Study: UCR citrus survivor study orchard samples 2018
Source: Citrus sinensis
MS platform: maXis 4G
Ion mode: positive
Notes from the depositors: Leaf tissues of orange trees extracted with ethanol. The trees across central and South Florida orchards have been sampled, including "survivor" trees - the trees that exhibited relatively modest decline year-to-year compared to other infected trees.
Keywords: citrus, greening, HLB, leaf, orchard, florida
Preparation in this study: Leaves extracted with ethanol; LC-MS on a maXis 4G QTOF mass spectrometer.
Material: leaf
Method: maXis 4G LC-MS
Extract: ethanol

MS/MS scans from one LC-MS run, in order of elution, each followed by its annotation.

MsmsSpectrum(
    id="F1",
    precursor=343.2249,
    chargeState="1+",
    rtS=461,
    peaks=[(123.0414,999,"C5H8NaO2+"),(243.1729,530,"C15H24NaO+"),(343.2254,530,"C20H32NaO3+ (precursor)"),(81.0308,180,"C3H6NaO+"),(107.0866,118),(141.0537,107,"C7H9O3+"),(203.1803,97,"C15H23+"),(261.1850,87,"C17H25O2+ (C3H7NaO lost)"),(147.1150,62),(341.2759,60),(131.0869,56),(121.1037,54),(201.1648,54,"C15H21+"),(244.1724,53),(93.0689,52,"C7H9+"),(145.1003,51,"C11H13+"),(163.1451,45),(161.1373,43)]
)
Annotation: Ion C20H32NaO3+, likely [M+Na]+ of C20H32O3; structure open. Class: Prenol lipids. Confidence 0.94.

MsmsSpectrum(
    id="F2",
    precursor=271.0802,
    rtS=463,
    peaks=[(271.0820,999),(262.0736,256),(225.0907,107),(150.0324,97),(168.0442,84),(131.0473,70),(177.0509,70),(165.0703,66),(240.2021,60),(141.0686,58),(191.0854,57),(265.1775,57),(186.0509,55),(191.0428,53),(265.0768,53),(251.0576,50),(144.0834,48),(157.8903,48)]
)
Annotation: No annotation.

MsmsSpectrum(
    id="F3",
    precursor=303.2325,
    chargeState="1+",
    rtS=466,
    peaks=[(201.1648,999,"C15H21+"),(145.1015,300,"C11H13+"),(289.0903,269),(159.1172,248,"C12H15+"),(203.1805,235,"C15H23+"),(119.0857,145,"C9H11+"),(202.1674,135),(133.1003,129,"C10H13+"),(262.0740,124),(107.0863,98,"C8H11+"),(131.0858,86,"C10H11+"),(95.0855,82,"C7H11+"),(280.0869,78),(121.1014,77,"C9H13+"),(105.0679,69),(147.1163,67,"C11H15+"),(85.0640,66,"C5H9O+"),(173.1340,65)]
)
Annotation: Ion formula C20H31O2+; adduct and structure open. Class: Prenol lipids. Confidence 1.00.

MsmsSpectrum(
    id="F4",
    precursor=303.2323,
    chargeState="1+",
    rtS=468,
    peaks=[(201.1642,999,"C15H21+"),(203.1791,613,"C15H23+"),(159.1160,312,"C12H15+"),(119.0847,245,"C9H11+"),(133.1002,242),(145.1006,227,"C11H13+"),(147.1172,223,"C11H15+"),(202.1670,149),(105.0690,144,"C8H9+"),(95.0851,118,"C7H11+"),(173.1308,99),(161.1309,97),(289.0902,96),(85.0651,91,"C5H9O+"),(93.0702,89,"C7H9+"),(121.1025,86),(287.0760,83),(107.0858,83,"C8H11+")]
)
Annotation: Ion formula C20H31O2+; adduct and structure open. Class: Prenol lipids. Confidence 1.00.

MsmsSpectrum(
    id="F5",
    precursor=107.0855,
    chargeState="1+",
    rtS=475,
    peaks=[(107.0853,999,"C8H11+ (precursor)"),(79.0540,281,"C6H7+ (C2H4 lost)"),(91.0542,208,"C7H7+ (CH4 lost)"),(105.0701,115),(92.0616,12),(79.0755,9),(77.0379,6),(78.9557,6)]
)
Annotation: Ion formula C8H11+; adduct and structure open. Confidence 1.00.

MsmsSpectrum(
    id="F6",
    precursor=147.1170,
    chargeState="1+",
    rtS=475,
    peaks=[(147.1169,999,"C11H15+ (precursor)"),(119.0855,198,"C9H11+ (C2H4 lost)"),(105.0704,150,"C8H9+ (C3H6 lost)"),(91.0542,43,"C7H7+ (C4H8 lost)"),(117.0692,31,"C9H9+ (C2H6 lost)"),(107.0842,24),(145.1011,19),(132.0927,13),(120.0884,10),(116.0637,10),(81.0672,8),(133.1052,8),(145.0377,8),(79.0569,8),(85.0287,8),(106.0735,8),(119.0562,7),(115.0529,6)]
)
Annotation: Ion formula C11H15+; adduct and structure open. Confidence 1.00.

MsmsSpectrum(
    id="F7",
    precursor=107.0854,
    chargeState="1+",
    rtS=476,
    peaks=[(107.0855,999,"C8H11+ (precursor)"),(79.0541,212,"C6H7+ (C2H4 lost)"),(91.0548,133,"C7H7+ (CH4 lost)"),(105.0695,36),(92.0626,16),(104.0564,13),(82.0425,8),(80.0553,7)]
)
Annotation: Ion formula C8H11+; adduct and structure open. Confidence 1.00.

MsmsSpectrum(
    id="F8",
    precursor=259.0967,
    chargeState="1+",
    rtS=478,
    peaks=[(259.0967,999,"C15H15O4+ (precursor)"),(229.0491,246,"C13H9O4+ (C2H6 lost)"),(227.0708,103,"C14H11O3+ (CH4O lost)"),(189.0544,53,"C11H9O3+ (C4H6O lost)"),(205.0500,52,"C11H9O4+ (C4H6 lost)"),(217.0521,50),(201.0541,47,"C12H9O3+ (C3H6O lost)"),(244.0722,44,"C14H12O4+•"),(213.0555,37,"C13H9O3+ (C2H6O lost)"),(230.0554,28),(203.0356,19),(228.0743,19),(202.0253,19),(173.0617,18),(226.0606,17),(243.0651,17,"C14H11O4+ (CH4 lost)"),(217.0853,17,"C13H13O3+ (C2H2O lost)"),(231.0632,16)]
)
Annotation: Ion C15H15O4+, likely [M+H]+ of C15H14O4; structure open. Class: Coumarins and derivatives. Confidence 0.91.
Candidates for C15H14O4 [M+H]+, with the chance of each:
- Xanthoxyletin, COc1c2c(cc3oc(=O)ccc13)OC(C)(C)C=C2 0.24
- 5-Methoxyseselin, COc1cc2c(c3oc(=O)ccc13)C=CC(C)(C)O2 0.07
- not listed 0.69

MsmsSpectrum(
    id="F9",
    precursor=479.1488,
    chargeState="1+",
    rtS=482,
    peaks=[(251.0684,999,"C14H12NaO3+"),(269.0816,134,"C16H13O4+"),(252.0746,126),(266.0838,85),(229.0857,75,"C14H13O3+"),(242.1217,49),(209.0828,45),(337.2761,41),(371.1077,41,"C27H15O2+"),(371.1658,31),(227.1148,30),(459.0669,28),(133.0835,27),(175.0381,27),(257.0677,27),(243.1064,26),(250.8720,26),(147.0458,26)]
)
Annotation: Ion formula C28H24NaO6+; adduct and structure open. Confidence 0.99.

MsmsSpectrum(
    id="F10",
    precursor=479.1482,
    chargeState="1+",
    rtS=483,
    peaks=[(251.0691,999,"C14H12NaO3+"),(252.0748,144),(229.0864,106,"C14H13O3+"),(269.0791,90,"C14H14NaO4+"),(337.2794,76),(371.1024,58),(253.0679,45,"C10H14NaO6+"),(270.0892,45),(266.0706,37),(271.0854,36),(275.0779,36),(317.1856,35),(477.2737,27),(308.1774,26),(292.1028,26),(303.1104,26),(149.1417,25),(259.1007,25)]
)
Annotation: Ion formula C28H24NaO6+; adduct and structure open. Confidence 0.96.

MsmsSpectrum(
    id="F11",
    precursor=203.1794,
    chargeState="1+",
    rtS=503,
    peaks=[(203.1796,999,"C15H23+ (precursor)"),(81.0708,524,"C6H9+"),(147.1165,430,"C11H15+ (C4H8 lost)"),(109.1015,287,"C8H13+ (C7H10 lost)"),(95.0850,244,"C7H11+"),(119.0858,214,"C9H11+ (C6H12 lost)"),(135.1170,198,"C10H15+ (C5H8 lost)"),(121.1036,187),(149.1305,184),(105.0705,183,"C8H9+ (C7H14 lost)"),(123.1164,141,"C9H15+ (C6H8 lost)"),(133.1004,127,"C10H13+ (C5H10 lost)"),(175.1445,117),(192.0373,110),(93.0713,90),(160.1271,85),(107.0868,82),(161.1312,81)]
)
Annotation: Ion formula C15H23+; adduct and structure open. Confidence 1.00.

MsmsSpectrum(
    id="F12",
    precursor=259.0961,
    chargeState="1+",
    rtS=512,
    peaks=[(259.0966,999,"C15H15O4+ (precursor)"),(229.0496,350,"C13H9O4+ (C2H6 lost)"),(227.0693,131,"C14H11O3+ (CH4O lost)"),(217.0482,71),(189.0542,68,"C11H9O3+ (C4H6O lost)"),(205.0479,66),(201.0537,64),(230.0545,51),(244.0726,47,"C14H12O4+•"),(213.0529,35),(228.0737,30),(243.0654,27,"C14H11O4+ (CH4 lost)"),(203.0322,26),(177.0545,25,"C10H9O3+ (C5H6O lost)"),(202.0273,25),(173.0574,20),(161.0598,18,"C10H9O2+ (C5H6O2 lost)"),(217.0871,17,"C13H13O3+ (C2H2O lost)")]
)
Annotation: Ion C15H15O4+, likely [M+H]+ of C15H14O4; structure open. Class: Coumarins and derivatives. Confidence 0.90.
Candidates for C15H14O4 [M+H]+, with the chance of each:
- Xanthoxyletin, COc1c2c(cc3oc(=O)ccc13)OC(C)(C)C=C2 0.24
- 5-Methoxyseselin, COc1cc2c(c3oc(=O)ccc13)C=CC(C)(C)O2 0.07
- not listed 0.69

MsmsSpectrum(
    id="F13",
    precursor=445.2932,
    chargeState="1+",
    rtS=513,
    peaks=[(343.2245,999,"C20H32NaO3+"),(445.2911,931,"C25H42NaO5+ (precursor)"),(403.1875,762),(285.1841,752,"C17H26NaO2+"),(241.1584,387,"C17H21O+"),(125.0570,316,"C5H10NaO2+"),(344.2289,312),(404.1893,276),(161.1343,196),(81.0308,165,"C3H6NaO+"),(201.1646,135,"C15H21+"),(133.1006,127,"C10H13+"),(286.1827,117),(443.2306,93),(105.0720,83),(141.0237,74),(229.0924,72),(95.0856,70,"C7H11+")]
)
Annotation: Ion C25H42NaO5+, likely [M+Na]+ of C25H42O5; structure open. Class: Prenol lipids. Confidence 0.93.

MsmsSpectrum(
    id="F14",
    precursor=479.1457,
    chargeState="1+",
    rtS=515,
    peaks=[(251.0685,999,"C14H12NaO3+"),(252.0701,176),(269.0830,157),(371.1101,94),(270.0883,37),(372.1105,32),(253.0747,32),(163.1484,28),(248.0575,25),(189.0540,24),(340.0929,23),(275.0796,22),(267.0277,20)]
)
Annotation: Ion formula C28H24NaO6+; adduct and structure open. Confidence 0.92.

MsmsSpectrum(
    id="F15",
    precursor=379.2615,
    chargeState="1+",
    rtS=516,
    peaks=[(379.2622,999,"C24H36NaO2+ (precursor)"),(217.1207,225,"C12H18NaO2+"),(313.1469,29),(218.1233,26),(257.0793,9)]
)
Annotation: Ion formula C24H36NaO2+; adduct and structure open. Another ion of the same compound would help confirm this. Confidence 0.98.

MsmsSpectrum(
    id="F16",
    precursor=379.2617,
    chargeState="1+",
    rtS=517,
    peaks=[(379.2621,999,"C24H36NaO2+ (precursor)"),(217.1206,213,"C12H18NaO2+"),(218.1235,23),(313.1427,10)]
)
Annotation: Ion formula C24H36NaO2+; adduct and structure open. Another ion of the same compound would help confirm this. Confidence 0.98.

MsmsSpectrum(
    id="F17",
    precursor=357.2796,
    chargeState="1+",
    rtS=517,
    peaks=[(151.1111,999,"C10H15O+"),(147.1176,869,"C11H15+"),(133.1019,832,"C10H13+"),(93.0709,799),(165.1285,783),(173.1327,626,"C13H17+"),(339.2679,523,"C24H35O+ (H2O lost)"),(231.1739,480,"C16H23O+"),(107.0856,467,"C8H11+"),(159.1164,411,"C12H15+"),(119.0857,402,"C9H11+"),(161.1335,390,"C12H17+"),(131.0847,365,"C10H11+"),(213.1637,333,"C16H21+"),(121.1006,328,"C9H13+"),(113.0972,301),(105.0694,274,"C8H9+"),(357.2809,249,"C24H37O2+ (precursor)")]
)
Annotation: Ion formula C24H37O2+; adduct and structure open. Confidence 1.00.

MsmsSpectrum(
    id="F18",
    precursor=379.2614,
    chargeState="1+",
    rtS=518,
    peaks=[(379.2619,999,"C24H36NaO2+ (precursor)"),(217.1207,192,"C12H18NaO2+"),(218.1244,16),(313.1440,15),(377.2686,12),(257.0836,5)]
)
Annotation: Ion formula C24H36NaO2+; adduct and structure open. Another ion of the same compound would help confirm this. Confidence 0.98.

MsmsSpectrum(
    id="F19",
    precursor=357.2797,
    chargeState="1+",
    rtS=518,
    peaks=[(147.1169,999,"C11H15+"),(165.1282,916,"C11H17O+"),(133.1019,707,"C10H13+"),(151.1117,542,"C10H15O+"),(113.0960,517,"C7H13O+"),(339.2729,511),(159.1165,331,"C12H15+"),(213.1655,325),(93.0711,312),(119.0865,292,"C9H11+"),(173.1327,289,"C13H17+"),(231.1769,289),(81.0704,274,"C6H9+"),(161.1352,258),(107.0839,253),(175.1434,209),(95.0852,201,"C7H11+"),(135.1191,196)]
)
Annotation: Ion formula C24H37O2+; adduct and structure open. Confidence 1.00.

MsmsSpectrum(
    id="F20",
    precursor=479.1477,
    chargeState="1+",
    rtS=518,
    peaks=[(251.0683,999,"C14H12NaO3+"),(252.0737,196),(269.0790,173,"C14H14NaO4+"),(253.0795,33),(371.1056,25),(270.0857,22),(213.0518,21)]
)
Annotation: Ion formula C28H24NaO6+; adduct and structure open. Class: Coumarins and derivatives. Confidence 0.99.

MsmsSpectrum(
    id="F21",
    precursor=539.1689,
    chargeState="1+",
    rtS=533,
    peaks=[(281.0784,999,"C15H14NaO4+"),(299.0922,245,"C17H15O5+"),(282.0781,138),(349.0591,110),(268.0545,91),(300.0989,91),(282.2859,87),(178.0660,83),(331.0474,80),(302.0975,75),(229.0825,70,"C12H14NaO3+"),(428.2007,68),(317.1823,67),(384.0858,64),(217.1189,59),(313.1413,59),(413.1638,59),(221.1863,57)]
)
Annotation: Ion formula C30H28NaO8+; adduct and structure open. Confidence 0.93.

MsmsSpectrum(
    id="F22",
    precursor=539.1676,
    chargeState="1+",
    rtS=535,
    peaks=[(281.0788,999,"C15H14NaO4+"),(282.0874,180),(349.0591,159),(299.0912,118,"C17H15O5+"),(123.0456,102),(284.1120,83),(331.0482,79),(537.2568,79),(309.0236,76),(119.0836,75),(378.1101,73),(430.1830,71),(522.3482,66),(238.1534,63),(272.0593,63),(408.2281,63),(217.0126,62),(274.0782,62)]
)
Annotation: Ion formula C30H28NaO8+; adduct and structure open. Confidence 0.97.

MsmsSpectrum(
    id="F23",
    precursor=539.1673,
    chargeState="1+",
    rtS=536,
    peaks=[(281.0784,999,"C15H14NaO4+"),(299.0909,301,"C17H15O5+"),(282.0846,196),(280.1262,118,"C22H16+•"),(281.1268,74),(349.0638,68),(399.9879,62),(424.1763,59),(341.0330,56),(266.9549,55),(161.1312,52),(268.0628,52),(197.0802,51,"C10H13O4+"),(206.9983,51),(417.1276,51),(151.0032,48),(159.0288,48,"C6H7O5+"),(229.0711,48,"C10H13O6+")]
)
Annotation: Ion formula C30H28NaO8+; adduct and structure open. Confidence 0.98.

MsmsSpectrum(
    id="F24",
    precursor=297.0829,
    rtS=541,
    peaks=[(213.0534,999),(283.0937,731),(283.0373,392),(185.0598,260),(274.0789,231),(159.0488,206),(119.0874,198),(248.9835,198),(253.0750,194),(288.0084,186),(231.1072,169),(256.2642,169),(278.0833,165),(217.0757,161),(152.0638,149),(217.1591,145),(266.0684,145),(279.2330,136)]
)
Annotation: Not annotated.

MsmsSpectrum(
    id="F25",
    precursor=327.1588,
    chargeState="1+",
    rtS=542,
    peaks=[(327.1598,999,"C20H23O4+ (precursor)"),(239.0704,220,"C15H11O3+ (C5H12O lost)"),(271.0975,204,"C16H15O4+ (C4H8 lost)"),(285.1137,132,"C17H17O4+ (C3H6 lost)"),(183.0796,95,"C13H11O+"),(297.1125,90,"C18H17O4+ (C2H6 lost)"),(255.0630,86),(241.0492,69,"C14H9O4+ (C6H14 lost)"),(211.0756,60,"C14H11O2+"),(203.0315,57),(227.0672,56),(259.0960,56,"C15H15O4+ (C5H8 lost)"),(199.0721,45),(245.0883,45),(213.0523,36),(185.0598,35,"C12H9O2+"),(272.0981,34),(175.0454,33)]
)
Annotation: Ion C20H23O4+, likely [M+H]+ of C20H22O4; structure open. Confidence 0.94.
Candidates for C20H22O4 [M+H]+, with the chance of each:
- Dentatin, C=CC(C)(C)c1c2c(c(OC)c3ccc(=O)oc13)C=CC(C)(C)O2 0.29
- C=CC(C)(C)c1c(OC)c2c(c3ccc(=O)oc13)OC(C)(C)C=C2 0.17
- not listed 0.54

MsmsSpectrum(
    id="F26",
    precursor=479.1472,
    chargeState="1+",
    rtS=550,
    peaks=[(251.0692,999),(269.0782,351,"C14H14NaO4+"),(252.0730,158),(299.0909,50,"C17H15O5+"),(281.0765,45),(270.0818,41),(101.0706,37),(379.2139,36),(163.1492,34),(373.2088,32),(278.2253,32),(177.0856,27),(362.8058,27),(415.2423,26),(345.0410,25),(133.0814,25),(181.0886,25),(388.1277,25)]
)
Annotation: Ion formula C28H24NaO6+; adduct and structure open. Class: Coumarins and derivatives. Confidence 0.99.

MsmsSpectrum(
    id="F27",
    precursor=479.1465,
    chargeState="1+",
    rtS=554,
    peaks=[(251.0693,999),(252.0712,230),(269.0786,196,"C14H14NaO4+"),(371.1072,30),(270.0846,23)]
)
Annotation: Ion formula C28H24NaO6+; adduct and structure open. Class: Coumarins and derivatives. Confidence 0.99.

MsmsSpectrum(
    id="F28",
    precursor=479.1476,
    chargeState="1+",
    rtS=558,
    peaks=[(251.0686,999,"C14H12NaO3+"),(269.0805,193,"C16H13O4+"),(252.0722,165),(270.0832,55),(266.0744,48),(253.0726,20)]
)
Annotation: Ion formula C28H24NaO6+; adduct and structure open. Class: Coumarins and derivatives. Confidence 0.99.

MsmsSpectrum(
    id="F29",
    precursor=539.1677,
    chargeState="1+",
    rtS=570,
    peaks=[(281.0790,999,"C15H14NaO4+"),(282.0802,303),(299.0889,112,"C15H16NaO5+"),(271.1026,89),(224.1416,72),(284.0930,68),(135.1184,64),(206.1418,62),(297.1268,62,"C22H17O+"),(136.0596,61),(304.2657,61),(185.0403,55),(80.0231,52),(427.2098,52),(498.2783,52),(95.0826,50),(201.9712,50),(378.1318,50)]
)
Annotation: Ion formula C30H28NaO8+; adduct and structure open. Confidence 0.96.
